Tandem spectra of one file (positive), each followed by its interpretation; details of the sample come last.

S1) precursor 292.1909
high | 218.1542 [C14H20NO+ (C3H6O2 lost)]
mid | 129.0911 [C7H13O2+] / 183.1170 [C14H15+] / 151.0755 [C9H11O2+] / 101.0598 [C5H9O2+] / 129.0547 [C6H9O3+] / 292.1926 [C17H26NO3+ (precursor)] / 91.0543 [C7H7+] / 260.1647 [C16H22NO2+ (CH4O lost)] / 189.0912 [C12H13O2+] / 161.0966 [C11H13O+] / 229.1048 / 95.0856 [C7H11+] / 123.0805 [C8H11O+] / 183.1015 [C10H15O3+]
low | 141.0698 [C11H9+] / 221.1172 [C13H17O3+ (C4H9N lost)] / 193.0860 [C11H13O3+ (C6H13N lost)] / 243.1230 / 207.1014 [C12H15O3+ (C5H11N lost)] / 119.0857 [C9H11+] / 275.1643 [C17H23O3+ (NH3 lost)]
Interpretation: Ion formula C17H26NO3+; adduct and structure open. Estimated probability 0.99. RT 494 s.

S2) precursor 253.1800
high | 139.0755 / 107.0856 [C8H11+] / 93.0700 [C7H9+] / 189.1638 [C14H21+ (CH2O2 + H2O lost)] / 207.1745 [C14H23O+ (CH2O2 lost)]
mid | 235.1695 [C15H23O2+ (H2O lost)] / 175.1483 [C13H19+ (C2H6O3 lost)] / 135.1169 [C10H15+] / 119.0856 [C9H11+] / 133.1013 [C10H13+] / 217.1589 [C15H21O+ (2 H2O lost)] / 121.1013 [C9H13+] / 195.1380 [C12H19O2+ (C3H6O lost)] / 177.1276 [C12H17O+ (C3H8O2 lost)] / 149.1326 [C11H17+] / 95.0856 [C7H11+] / 179.1069 [C11H15O2+ (C4H10O lost)] / 105.0700 [C8H9+] / 121.0649 [C8H9O+] / 147.1170 [C11H15+] / 253.1812 [C15H25O3+ (precursor)] / 221.1175
Interpretation: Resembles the [M+H]+ spectrum of Damsin (C=C1C(=O)OC2C1CCC(C)C1CCC(=O)C12C, m/z 249.1485); the precursor differs by +H4. Likely C15H24O3, observed as [M+H]+. The scaffold is a hypothesis. RT 525 s.

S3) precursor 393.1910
high | 393.1914 [C21H29O7+ (precursor)] / 375.1802 [C21H27O6+ (H2O lost)] / 315.1594 [C19H23O4+ (C2H6O3 lost)] / 343.1541 [C20H23O5+ (CH6O2 lost)] / 361.1650 [C20H25O6+ (CH4O lost)] / 255.1381 [C17H19O2+] / 283.1327 [C18H19O3+] / 109.0649 [C7H9O+] / 269.1527 / 333.1700 [C19H25O5+ (C2H4O2 lost)] / 376.1812 / 227.1071 [C15H15O2+] / 297.1485 [C19H21O3+ (C2H8O4 lost)] / 301.1435 [C18H21O4+ (C3H8O3 lost)] / 87.0441 [C4H7O2+] / 213.1275 [C15H17O+] / 107.0857 [C8H11+] / 143.0857 [C11H11+] / 241.1222 [C16H17O2+] / 157.1012 [C12H13+] / 209.1333 [C16H17+] / 171.1172 [C13H15+]
Interpretation: Ion formula C21H29O7+; adduct and structure open. Estimated probability 1.00. RT 480 s.

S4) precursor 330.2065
high | 143.0857 [C11H11+] / 253.1609 / 267.1593
mid | 160.1122 [C11H14N+] / 312.1960 [C20H26NO2+ (H2O lost)] / 235.1499 / 145.1013 [C11H13+] / 121.0649 [C8H9O+] / 270.1853 [C18H24NO+ (C2H4O2 lost)] / 120.0809 [C8H10N+] / 117.0700 [C9H9+] / 141.0700 [C11H9+] / 202.1228 [C13H16NO+] / 157.1013 [C12H13+] / 123.0805 [C8H11O+] / 131.0857 [C10H11+] / 91.0543 [C7H7+] / 281.1397 / 174.1277 [C12H16N+] / 313.1655 / 128.0622 / 263.1289
Interpretation: Ion formula C20H28NO3+; adduct and structure open. Estimated probability 1.00. RT 466 s.

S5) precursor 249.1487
high | 217.1224 [C14H17O2+ (CH4O lost)] / 249.1486 [C15H21O3+ (precursor)] / 189.1274 [C13H17O+ (C2H4O2 lost)] / 171.1169 [C13H15+ (C2H6O3 lost)] / 189.0912 [C12H13O2+ (C3H8O lost)]
mid | 143.0856 [C11H11+] / 175.1120 [C12H15O+ (C3H6O2 lost)] / 217.0879 / 119.0856 [C9H11+] / 147.0805 [C10H11O+] / 157.1012 [C12H13+ (C3H8O3 lost)] / 161.0963 [C11H13O+ (C4H8O2 lost)] / 105.0699 [C8H9+] / 207.1381 [C13H19O2+ (C2H2O lost)] / 175.0756 [C11H11O2+ (C4H10O lost)] / 133.1012 [C10H13+] / 129.0699 [C10H9+] / 147.1168 [C11H15+] / 123.0441 / 199.1119 [C14H15O+ (CH6O2 lost)] / 173.0961 [C12H13O+ (C3H8O2 lost)] / 145.1013 [C11H13+]
Interpretation: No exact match. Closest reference: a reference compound, CC1C(=O)OC2C1CCC1(C)C(=O)C(=O)C(O)C(C)C21 ([M+H]+ 281.1384), shifted by -31.9898 (-O2). That gives C15H20O3 ([M+H]+). Most simply two oxygens fewer, position undetermined. The link is tentative. RT 505 s.

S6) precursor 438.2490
high | 101.0599 [C5H9O2+] / 87.0442 [C4H7O2+] / 389.1557 / 403.2179 / 343.1538 [C20H23O5+ (C3H13NO2 lost)] / 421.1776
mid | 403.1730 / 361.1649 [C20H25O6+ (C3H11NO lost)] / 371.1860 [C22H27O5+ (CH9NO2 lost)] / 371.1481 / 343.1909 [C21H27O4+ (C2H9NO3 lost)] / 311.1281 / 389.1981 / 375.1770 / 325.1805 [C21H25O3+] / 357.2099 / 315.1594 / 385.2025 / 421.2360 / 283.1331 / 161.0958 [C11H13O+] / 241.1231
Interpretation: C23H36NO7+; most likely C23H32O7 as [M+NH4]+. No structure assigned. Estimated probability 0.96. RT 518 s.

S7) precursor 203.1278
high | 83.0857 [C6H11+] / 111.0805 [C7H11O+ (C3H8O3 lost)] / 189.1122 [C9H17O4+ (CH2 lost)] / 139.0754 [C8H11O2+ (C2H8O2 lost)] / 157.0862 [C8H13O3+ (C2H6O lost)]
mid | 143.1068 [C8H15O2+ (C2H4O2 lost)] / 171.1017 [C9H15O3+ (CH4O lost)] / 93.0700 [C7H9+] / 129.0910 [C7H13O2+ (C3H6O2 lost)] / 121.0649 [C8H9O+ (C2H10O3 lost)] / 125.0962 [C8H13O+ (C2H6O3 lost)]
low | 95.0856 / 97.0649 / 79.0545 / 147.0806
Interpretation: C10H19O4+; most likely C10H18O4 as [M+H]+. No structure assigned. Estimated probability 0.99. RT 490 s.
Chance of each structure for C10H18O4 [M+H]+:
8-ethoxy-8-oxooctanoic acid, CCOC(=O)CCCCCCC(=O)O (0.18)
Dimethyl suberate, COC(=O)CCCCCCC(=O)OC (0.13)
Sebacic acid, O=C(O)CCCCCCCCC(=O)O (0.09)
COC(=O)CCCCCCCC(=O)O (0.08)
none of these (0.52)

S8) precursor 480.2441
high | 155.0704 [C8H11O3+] / 87.0442 [C4H7O2+]
mid | 173.0811 [C8H13O4+] / 259.1176 [C12H19O6+] / 119.0704 [C5H11O3+] / 205.1069 [C9H17O5+] / 291.1440 [C13H23O7+] / 101.0598 [C5H9O2+] / 445.2253 / 241.1054 / 187.0967 [C9H15O4+] / 377.1803 [C17H29O9+] / 345.1552 [C16H25O8+]
low | 191.0915 [C8H15O5+] / 431.2177 / 413.2018 [C17H33O11+ (C4H5N lost)] / 119.0847 / 427.2089 / 123.0804 / 105.0700 / 105.0549 / 385.2050
Interpretation: C21H38NO11+; most likely C21H34O11 as [M+NH4]+. No structure assigned. Estimated probability 0.96. RT 506 s.

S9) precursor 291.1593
high | 291.1591 [C17H23O4+ (precursor)] / 231.1380 [C15H19O2+ (C2H4O2 lost)] / 97.1013 [C7H13+] / 213.1276 [C15H17O+ (C2H6O3 lost)] / 95.0857 [C7H11+] / 259.1335 [C16H19O3+ (CH4O lost)] / 273.1847 / 171.1171 [C13H15+] / 107.0704 [C4H11O3+] / 193.0862 [C11H13O3+ (C6H10O lost)] / 231.1019 [C14H15O3+ (C3H8O lost)] / 217.1225 [C14H17O2+ (C3H6O2 lost)] / 111.1169 [C8H15+] / 273.1485 [C17H21O3+ (H2O lost)] / 89.0599 / 99.0805 [C6H11O+] / 83.0856 [C6H11+]
mid | 151.0758 [C9H11O2+] / 157.1014 [C12H13+] / 199.1117 [C14H15O+ (C3H8O3 lost)] / 161.0598 [C10H9O2+] / 189.1277 [C13H17O+]
Interpretation: Ion formula C17H23O4+; adduct and structure open. Estimated probability 0.99. RT 531 s.

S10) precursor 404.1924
high | 151.0756 [C9H11O2+] / 179.0704 [C10H11O3+] / 91.0544 [C7H7+] / 147.0442
mid | 119.0493 [C8H7O+] / 137.0598 [C8H9O2+] / 109.0649 [C7H9O+] / 197.0809 [C10H13O4+] / 211.0966 / 105.0336
low | 103.0543 [C8H7+] / 123.0807 [C8H11O+]
Interpretation: Level 3: related to the [M+NH4]+ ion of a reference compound, COc1c(CCC(=O)O)cccc1OC1OC(CO)C(O)C(O)C1O, with +C2H4 (+28.0313 Da). Likely C18H26O9, observed as [M+NH4]+. The formula is firmer than the structure. RT 533 s.

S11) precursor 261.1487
high | 261.1487 [C16H21O3+ (precursor)] / 187.1119 [C13H15O+ (C3H6O2 lost)]
mid | 201.1275 [C14H17O+ (C2H4O2 lost)] / 161.0963 [C11H13O+]
low | 159.1171 [C12H15+] / 183.1169 [C14H15+ (C2H6O3 lost)] / 229.1225 [C15H17O2+ (CH4O lost)] / 173.1327 [C13H17+ (C3H4O3 lost)] / 145.1012 [C11H13+] / 173.0963 [C12H13O+ (C4H8O2 lost)] / 187.0770 / 159.0809 [C11H11O+] / 201.0912 [C13H13O2+ (C3H8O lost)] / 243.1379 [C16H19O2+ (H2O lost)] / 131.0855 / 169.1014 / 119.0857 / 160.0884 / 145.0649 / 133.1012 / 157.1012 / 215.1426
Interpretation: Ion formula C16H21O3+; adduct and structure open. Estimated probability 1.00. RT 510 s.

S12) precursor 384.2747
high | 131.0858 [C10H11+] / 117.0700 [C9H9+] / 183.1170 [C14H15+] / 157.1015 [C12H13+] / 201.1277 [C14H17O+] / 145.1015 [C11H13+] / 161.0964 [C11H13O+] / 133.1013 [C10H13+] / 91.0543 [C7H7+] / 173.1327 [C13H17+] / 143.0858 [C11H11+] / 169.1013 [C13H13+] / 119.0857 [C9H11+] / 159.1172 [C12H15+] / 129.0700 [C10H9+] / 229.1227 / 105.0701 [C8H9+] / 81.0702 [C6H9+] / 93.0700 [C7H9+] / 171.1170 [C13H15+] / 107.0857 [C8H11+] / 141.0700 [C11H9+]
Interpretation: C21H38NO5+; most likely C21H34O5 as [M+NH4]+. No structure assigned. Estimated probability 0.97. RT 530 s.

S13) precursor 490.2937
high | 184.0736 [C5H15NO4P+] / 104.1071 [C5H14NO+]
mid | 86.0966 [C5H12N+] / 490.2930 [C24H45NO7P+ (precursor)] / 472.2845 / 124.9999 [C2H6O4P+]
low | 107.0857 / 93.0701 / 109.0648 / 121.1013 / 95.0858 / 95.0492 / 133.1014 / 119.0856 / 147.0804 / 351.1329 / 145.1020 / 149.0962 / 161.0966 / 137.0601 / 135.0802 / 97.0651
Interpretation: Fragments are those of a lysophosphatidylcholine. Mass fits LPC 16:3, C24H44NO7P, as [M+H]+. Double-bond position and branching are not determined. RT 539 s.

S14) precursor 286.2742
high | 268.2636 [C17H34NO+ (H2O lost)] / 286.2754 [C17H36NO2+ (precursor)]
mid | 86.0602 [C4H8NO+] / 100.0758 [C5H10NO+]
low | 237.1487 / 251.1649 / 226.1804 / 268.2052 / 109.1015 / 269.1747 / 219.1383 / 104.0707 / 233.1539
Interpretation: Ion formula C17H36NO2+; adduct and structure open. Estimated probability 1.00. RT 525 s.

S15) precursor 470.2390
high | 421.1867 [C22H29O8+ (CH7NO lost)] / 403.1728 / 375.1808 [C21H27O6+ (C2H9NO3 lost)] / 361.1668 / 343.1548 [C20H23O5+] / 297.1494 / 107.0857 [C8H11+] / 95.0856 [C7H11+] / 149.0967 [C10H13O+] / 109.1015 [C8H13+] / 109.0648 [C7H9O+] / 435.1967 / 438.3014 / 95.0493 [C6H7O+] / 121.1013 [C9H13+] / 325.1438 [C20H21O4+] / 123.0807 [C8H11O+] / 119.0855 [C9H11+] / 241.1227 [C16H17O2+] / 393.1946 / 311.1284 / 301.1447
Interpretation: C23H36NO9+; most likely C23H32O9 as [M+NH4]+. No structure assigned. Estimated probability 0.97. RT 515 s.

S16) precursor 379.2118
high | 361.2009 [C21H29O5+ (H2O lost)] / 329.1750 [C20H25O4+ (CH6O2 lost)] / 311.1630 / 227.1073 / 241.1228 / 379.2123 [C21H31O6+ (precursor)] / 269.1529 [C18H21O2+] / 287.1278 / 287.1643 [C18H23O3+ (C3H8O3 lost)] / 283.1696 [C19H23O2+ (C2H8O4 lost)] / 149.0598 [C9H9O2+] / 137.0962 [C9H13O+] / 231.1021 [C14H15O3+] / 301.1435 [C18H21O4+ (C3H10O2 lost)] / 157.1012 [C12H13+] / 199.1116 [C14H15O+] / 343.1902 [C21H27O4+ (2 H2O lost)] / 93.0700 [C7H9+] / 185.0966 [C13H13O+] / 259.1333 [C16H19O3+] / 301.1800 [C19H25O3+ (C2H6O3 lost)] / 95.0856 [C7H11+]
Interpretation: Ion formula C21H31O6+; adduct and structure open. Estimated probability 1.00. RT 506 s.

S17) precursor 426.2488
high | 145.0860 [C7H13O3+] / 377.1591 / 391.1742 / 331.1536 [C19H23O5+ (C3H13NO2 lost)] / 359.1484 / 409.1819 / 349.1645 [C19H25O6+ (C3H11NO lost)] / 131.0705 [C6H11O3+] / 299.1280 / 317.1382 / 271.1328 / 359.1862 [C21H27O5+ (CH9NO2 lost)] / 363.1804 [C20H27O6+ (C2H9NO lost)] / 391.2126 [C22H31O6+ (H2O + NH3 lost)] / 377.1979 / 303.1593 / 229.1225 [C15H17O2+] / 331.1909 [C20H27O4+ (C2H9NO3 lost)] / 133.1011 [C10H13+] / 345.1701 [C20H25O5+ (C2H11NO2 lost)] / 123.0803 [C8H11O+] / 299.1646 [C19H23O3+]
Interpretation: C22H36NO7+; most likely C22H32O7 as [M+NH4]+. No structure assigned. Estimated probability 0.91. RT 514 s.

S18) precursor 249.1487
high | 217.1226 [C14H17O2+ (CH4O lost)] / 189.1276 [C13H17O+ (C2H4O2 lost)] / 249.1488 [C15H21O3+ (precursor)] / 137.0598 / 135.0806 [C9H11O+] / 161.0963 [C11H13O+ (C4H8O2 lost)] / 171.1169 [C13H15+ (C2H6O3 lost)] / 189.0911 [C12H13O2+ (C3H8O lost)]
mid | 175.1120 [C12H15O+ (C3H6O2 lost)] / 231.1384 [C15H19O2+ (H2O lost)] / 107.0857 [C8H11+] / 119.0857 [C9H11+] / 231.1741 / 143.0859 [C11H11+] / 133.1013 [C10H13+] / 81.0701 / 147.1171 [C11H15+] / 161.1327 [C12H17+ (C3H4O3 lost)] / 147.0807 [C10H11O+] / 157.1016 [C12H13+ (C3H8O3 lost)] / 175.0754 [C11H11O2+ (C4H10O lost)] / 149.0963
Interpretation: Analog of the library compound (CC1C(=O)OC2C1CCC1(C)C(=O)C(=O)C(O)C(C)C21); mass difference -31.9898, -O2. That gives C15H20O3 ([M+H]+). Treat the relationship as a lead only. RT 548 s.

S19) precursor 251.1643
high | 251.1643 [C15H23O3+ (precursor)]
mid | 175.1118 [C12H15O+ (C3H8O2 lost)] / 191.1067 [C12H15O2+ (C3H8O lost)] / 109.1013 [C8H13+] / 145.1013 [C11H13+] / 233.1538 [C15H21O2+ (H2O lost)] / 215.1433 [C15H19O+ (2 H2O lost)] / 147.1170 [C11H15+] / 193.1224 [C12H17O2+ (C3H6O lost)] / 163.1120 [C11H15O+ (C4H8O2 lost)] / 105.0699 [C8H9+] / 219.1016 / 191.1432 [C13H19O+ (C2H4O2 lost)] / 177.0912 [C11H13O2+ (C4H10O lost)] / 205.1591 [C14H21O+ (CH2O2 lost)] / 173.0963 [C12H13O+ (C3H10O2 lost)] / 131.0857 [C10H11+] / 173.1326 [C13H17+ (C2H6O3 lost)] / 157.1015 / 197.1326 / 133.1014 [C10H13+] / 233.1184
Interpretation: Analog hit: artemisinin | CC1CCC2C(C)C(=O)OC3OC4(C)CCC1C32OO4 | [M+H-H2O]+ | delta -13.9793 | +H2 -O. That gives C15H23O3+. The scaffold is a hypothesis. RT 489 s.

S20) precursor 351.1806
high | 233.1174 [C14H17O3+] / 319.1540 [C18H23O5+ (CH4O lost)] / 273.1490 [C17H21O3+ (C2H6O3 lost)] / 231.1382 [C15H19O2+] / 205.1222 [C13H17O2+] / 301.1440 [C18H21O4+ (CH6O2 lost)] / 351.1797 [C19H27O6+ (precursor)] / 107.0858 [C8H11+] / 333.2072 / 291.1599 [C17H23O4+ (C2H4O2 lost)] / 261.1117 [C15H17O4+ (C4H10O2 lost)] / 333.1694 [C19H25O5+ (H2O lost)] / 259.1329 [C16H19O3+ (C3H8O3 lost)] / 95.0856 [C7H11+] / 121.1015 [C9H13+] / 171.1166 [C13H15+] / 133.1009 [C10H13+] / 157.1014 [C12H13+] / 119.0856 [C9H11+] / 145.1015 [C11H13+] / 334.1732 / 109.0650 [C7H9O+]
Interpretation: Ion formula C19H27O6+; adduct and structure open. Estimated probability 1.00. RT 535 s.

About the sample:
Source given for the study: Ocean Environmental Samples
Mass spectrometer: Q Exactive
Study design: Environmental ocean samples from a plumes and blooms study were profiled by untargeted LC-MS on a Q Exactive. Domoic acid and related standards are included as reference compounds.
Method: Q Exactive LC-MS
Project: 220420 PlumesBlooms EnvMetabOrbi
Accession: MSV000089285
